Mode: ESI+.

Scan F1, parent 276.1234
	[276.123:100] <C15H18NO4+ (precursor)>
	[176.071:50] <C10H10NO2+>
	[241.107:29]
	[99.044:25] <C5H7O2+>
	[101.060:20] <C5H9O2+>
	[136.076:17] <C8H10NO+>
	[70.065:17] <C4H8N+>
	[223.133:16]
	[55.055:13] <C4H7+>
	[86.096:13] <C5H12N+>
	[181.086:12] <C10H13O3+>
	[241.144:12]
	[97.065:11] <C6H9O+>
	[259.143:11]
	[95.049:10] <C6H7O+>
	[111.081:9] <C7H11O+>
	[205.122:9] <C13H17O2+>
	[81.034:8] <C5H5O+>
What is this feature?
The ion is C15H18NO4+. Elutes at 2.4 min.

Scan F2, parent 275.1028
	[202.087:100] <C12H12NO2+>
	[159.092:98] <C10H11N2+>
	[112.076:55] <C6H10NO+>
	[140.071:50] <C7H10NO2+>
	[275.103:45] <C14H15N2O4+ (precursor)>
	[223.133:44]
	[184.076:39] <C12H10NO+>
	[181.086:39] <C10H13O3+>
	[257.092:38] <C14H13N2O3+>
	[130.065:33] <C9H8N+>
	[130.087:33]
	[241.143:32]
	[223.097:30]
	[215.082:30] <C12H11N2O2+>
	[205.123:27]
	[257.128:26]
	[81.034:26] <C5H5O+>
	[84.081:24] <C5H10N+>
Which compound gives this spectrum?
Formula C14H14N2O4 ([M+H]+), rings plus double bonds: 9. No structure assigned. Elutes at 2.5 min.

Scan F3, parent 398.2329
	[398.233:100] <C24H32NO4+ (precursor)>
	[96.044:87] <C5H6NO+>
	[116.071:37] <C5H10NO2+>
	[86.097:35] <C5H12N+>
	[285.185:29] <C19H25O2+>
	[239.180:28] <C18H23+>
	[70.066:27] <C4H8N+>
	[107.086:18] <C8H11+>
	[72.081:18] <C4H10N+>
	[81.034:12] <C5H5O+>
	[111.044:11] <C6H7O2+>
	[183.117:11] <C14H15+>
	[130.065:11] <C9H8N+>
	[145.101:10] <C11H13+>
	[211.148:10] <C16H19+>
	[121.101:10] <C9H13+>
	[93.070:9] <C7H9+>
	[120.081:9] <C8H10N+>
What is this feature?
Best ion formula, uncertain: C24H32NO4+. Elutes at 2.8 min.

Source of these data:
Sample origin: Homo sapiens
Instrument: Q Exactive
Study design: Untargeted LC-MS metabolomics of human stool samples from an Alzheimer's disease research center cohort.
Material: stool
Title: U19 Stanford ADRC Samples
MassIVE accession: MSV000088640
